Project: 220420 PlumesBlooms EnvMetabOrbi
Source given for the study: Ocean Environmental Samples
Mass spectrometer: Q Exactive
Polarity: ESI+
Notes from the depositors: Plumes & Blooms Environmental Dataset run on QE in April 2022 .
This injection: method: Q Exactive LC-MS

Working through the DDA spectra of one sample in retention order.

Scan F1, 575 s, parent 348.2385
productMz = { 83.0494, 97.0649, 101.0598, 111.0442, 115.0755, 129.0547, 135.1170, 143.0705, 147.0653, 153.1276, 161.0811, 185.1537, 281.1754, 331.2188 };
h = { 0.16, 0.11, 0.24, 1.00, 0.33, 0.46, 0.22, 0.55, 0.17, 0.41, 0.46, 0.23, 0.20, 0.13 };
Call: Ion C17H34NO6+, likely [M+NH4]+ of C17H30O6; structure open.
Peaks: 83.0494 C5H7O+; 97.0649 C6H9O+; 101.0598 C5H9O2+; 111.0442 C6H7O2+; 115.0755 C6H11O2+; 129.0547 C6H9O3+; 135.1170 C10H15+; 143.0705 C7H11O3+; 147.0653 C6H11O4+; 153.1276 C10H17O+; 161.0811 C7H13O4+; 185.1537 C11H21O2+; 281.1754 C16H25O4+

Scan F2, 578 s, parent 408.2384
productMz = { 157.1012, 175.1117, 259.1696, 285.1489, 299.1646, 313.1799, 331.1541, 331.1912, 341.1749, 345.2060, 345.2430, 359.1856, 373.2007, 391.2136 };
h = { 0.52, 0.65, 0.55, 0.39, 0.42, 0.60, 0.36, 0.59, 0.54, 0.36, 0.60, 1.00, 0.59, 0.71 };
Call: Ion C22H34NO6+, likely [M+NH4]+ of C22H30O6; structure open.
Peaks: 157.1012 C12H13+; 175.1117 C12H15O+; 259.1696 C17H23O2+; 299.1646 C19H23O3+; 313.1799 C20H25O3+; 331.1541 C19H23O5+; 331.1912 C20H27O4+; 341.1749 C21H25O4+; 345.2060 C21H29O4+; 359.1856 C21H27O5+; 373.2007 C22H29O5+

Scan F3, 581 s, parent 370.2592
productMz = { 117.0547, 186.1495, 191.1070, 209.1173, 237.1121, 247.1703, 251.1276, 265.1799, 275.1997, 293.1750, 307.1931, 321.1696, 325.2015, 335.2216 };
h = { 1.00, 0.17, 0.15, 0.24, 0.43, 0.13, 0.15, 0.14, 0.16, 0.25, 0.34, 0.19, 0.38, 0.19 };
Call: Composition C20H36NO5+; not identified further.
Peaks: 117.0547 C5H9O3+; 186.1495 C10H20NO2+; 191.1070 C12H15O2+; 209.1173 C12H17O3+; 265.1799 C16H25O3+; 293.1750 C17H25O4+; 325.2015 C18H29O5+; 335.2216 C20H31O4+

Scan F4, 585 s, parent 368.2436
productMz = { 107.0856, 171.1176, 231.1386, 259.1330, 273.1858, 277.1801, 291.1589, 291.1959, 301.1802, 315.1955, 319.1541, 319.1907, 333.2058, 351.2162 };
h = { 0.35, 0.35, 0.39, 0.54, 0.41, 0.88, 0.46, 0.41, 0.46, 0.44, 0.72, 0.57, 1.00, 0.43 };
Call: Ion C20H34NO5+, likely [M+NH4]+ of C20H30O5; structure open.
Peaks: 107.0856 C8H11+; 171.1176 C13H15+; 273.1858 C18H25O2+; 277.1801 C17H25O3+; 291.1589 C17H23O4+; 291.1959 C18H27O3+; 301.1802 C19H25O3+; 315.1955 C20H27O3+; 319.1907 C19H27O4+; 333.2058 C20H29O4+; 351.2162 C20H31O5+

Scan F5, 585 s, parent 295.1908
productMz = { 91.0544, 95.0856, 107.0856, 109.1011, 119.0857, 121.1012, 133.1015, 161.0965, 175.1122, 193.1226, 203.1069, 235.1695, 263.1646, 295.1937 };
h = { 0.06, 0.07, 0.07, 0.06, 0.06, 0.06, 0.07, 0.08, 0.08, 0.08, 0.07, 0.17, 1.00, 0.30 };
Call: Composition C17H27O4+; not identified further.
Peaks: 91.0544 C7H7+; 95.0856 C7H11+; 107.0856 C8H11+; 109.1011 C8H13+; 119.0857 C9H11+; 121.1012 C9H13+; 133.1015 C10H13+; 161.0965 C11H13O+; 175.1122 C12H15O+; 193.1226 C12H17O2+; 235.1695 C15H23O2+; 263.1646 C16H23O3+; 295.1937 C17H27O4+ (precursor)

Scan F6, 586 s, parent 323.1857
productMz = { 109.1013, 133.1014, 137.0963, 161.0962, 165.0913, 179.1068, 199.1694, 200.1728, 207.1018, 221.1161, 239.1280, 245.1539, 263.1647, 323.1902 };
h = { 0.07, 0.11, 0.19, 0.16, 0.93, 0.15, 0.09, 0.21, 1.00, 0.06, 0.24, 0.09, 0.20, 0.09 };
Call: Composition C18H27O5+; not identified further.
Peaks: 109.1013 C8H13+; 133.1014 C10H13+; 137.0963 C9H13O+; 161.0962 C11H13O+; 165.0913 C10H13O2+; 179.1068 C11H15O2+; 199.1694 C12H23O2+; 207.1018 C12H15O3+; 239.1280 C13H19O4+; 245.1539 C16H21O2+; 263.1647 C16H23O3+

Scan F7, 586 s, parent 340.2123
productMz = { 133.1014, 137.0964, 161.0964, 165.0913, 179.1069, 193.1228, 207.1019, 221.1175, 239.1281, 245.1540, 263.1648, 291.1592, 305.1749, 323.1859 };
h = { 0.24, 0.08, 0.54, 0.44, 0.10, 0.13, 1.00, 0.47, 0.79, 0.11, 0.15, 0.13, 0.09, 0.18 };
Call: Composition C18H30NO5+; not identified further.
Peaks: 133.1014 C10H13+; 137.0964 C9H13O+; 161.0964 C11H13O+; 165.0913 C10H13O2+; 179.1069 C11H15O2+; 193.1228 C12H17O2+; 207.1019 C12H15O3+; 221.1175 C13H17O3+; 239.1281 C13H19O4+; 245.1540 C16H21O2+; 263.1648 C16H23O3+; 291.1592 C17H23O4+; 305.1749 C18H25O4+; 323.1859 C18H27O5+

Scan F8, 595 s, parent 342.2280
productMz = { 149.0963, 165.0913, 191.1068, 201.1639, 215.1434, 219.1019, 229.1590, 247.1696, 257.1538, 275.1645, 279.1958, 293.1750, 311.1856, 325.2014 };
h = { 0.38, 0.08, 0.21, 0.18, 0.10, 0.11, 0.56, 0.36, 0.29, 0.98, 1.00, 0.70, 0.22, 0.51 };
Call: Ion C18H32NO5+, likely [M+NH4]+ of C18H28O5; structure open.
Peaks: 149.0963 C10H13O+; 165.0913 C10H13O2+; 201.1639 C15H21+; 215.1434 C15H19O+; 229.1590 C16H21O+; 247.1696 C16H23O2+; 257.1538 C17H21O2+; 275.1645 C17H23O3+; 279.1958 C17H27O3+; 293.1750 C17H25O4+; 311.1856 C17H27O5+; 325.2014 C18H29O5+

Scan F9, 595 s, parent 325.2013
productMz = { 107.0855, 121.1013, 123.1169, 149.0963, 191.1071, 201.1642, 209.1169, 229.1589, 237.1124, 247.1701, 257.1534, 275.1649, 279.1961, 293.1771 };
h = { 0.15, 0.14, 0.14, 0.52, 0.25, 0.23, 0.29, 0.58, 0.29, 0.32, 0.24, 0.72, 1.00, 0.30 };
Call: Composition C18H29O5+; not identified further.
Peaks: 107.0855 C8H11+; 121.1013 C9H13+; 123.1169 C9H15+; 149.0963 C10H13O+; 191.1071 C12H15O2+; 201.1642 C15H21+; 209.1169 C12H17O3+; 229.1589 C16H21O+; 237.1124 C13H17O4+; 247.1701 C16H23O2+; 257.1534 C17H21O2+; 275.1649 C17H23O3+; 279.1961 C17H27O3+

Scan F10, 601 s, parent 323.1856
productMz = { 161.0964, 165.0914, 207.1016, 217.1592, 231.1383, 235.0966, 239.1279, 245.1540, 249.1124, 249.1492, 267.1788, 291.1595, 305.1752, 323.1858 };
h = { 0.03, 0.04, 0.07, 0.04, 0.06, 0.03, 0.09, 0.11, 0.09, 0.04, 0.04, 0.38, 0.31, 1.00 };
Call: Composition C18H27O5+; not identified further.
Peaks: 161.0964 C11H13O+; 165.0914 C10H13O2+; 207.1016 C12H15O3+; 217.1592 C15H21O+; 231.1383 C15H19O2+; 235.0966 C13H15O4+; 239.1279 C13H19O4+; 245.1540 C16H21O2+; 249.1124 C14H17O4+; 249.1492 C15H21O3+; 291.1595 C17H23O4+; 305.1752 C18H25O4+; 323.1858 C18H27O5+ (precursor)

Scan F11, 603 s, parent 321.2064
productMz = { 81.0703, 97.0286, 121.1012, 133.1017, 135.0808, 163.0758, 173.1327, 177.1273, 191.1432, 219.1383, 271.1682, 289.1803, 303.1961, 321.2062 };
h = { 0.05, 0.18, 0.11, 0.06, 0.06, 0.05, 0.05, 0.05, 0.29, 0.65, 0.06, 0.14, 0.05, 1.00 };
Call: Composition C19H29O4+; not identified further.
Peaks: 81.0703 C6H9+; 97.0286 C5H5O2+; 121.1012 C9H13+; 133.1017 C10H13+; 135.0808 C9H11O+; 163.0758 C10H11O2+; 173.1327 C13H17+; 177.1273 C12H17O+; 191.1432 C13H19O+; 219.1383 C14H19O2+; 289.1803 C18H25O3+; 303.1961 C19H27O3+; 321.2062 C19H29O4+ (precursor)

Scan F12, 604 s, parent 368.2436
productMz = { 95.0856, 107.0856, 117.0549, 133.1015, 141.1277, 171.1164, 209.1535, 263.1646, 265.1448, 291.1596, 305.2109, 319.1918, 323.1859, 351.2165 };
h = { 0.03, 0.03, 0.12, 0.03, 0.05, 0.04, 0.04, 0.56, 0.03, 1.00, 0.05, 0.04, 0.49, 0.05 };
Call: Composition C20H34NO5+; not identified further.
Peaks: 117.0549 C5H9O3+; 141.1277 C9H17O+; 263.1646 C16H23O3+; 291.1596 C17H23O4+; 305.2109 C19H29O3+; 323.1859 C18H27O5+; 351.2165 C20H31O5+
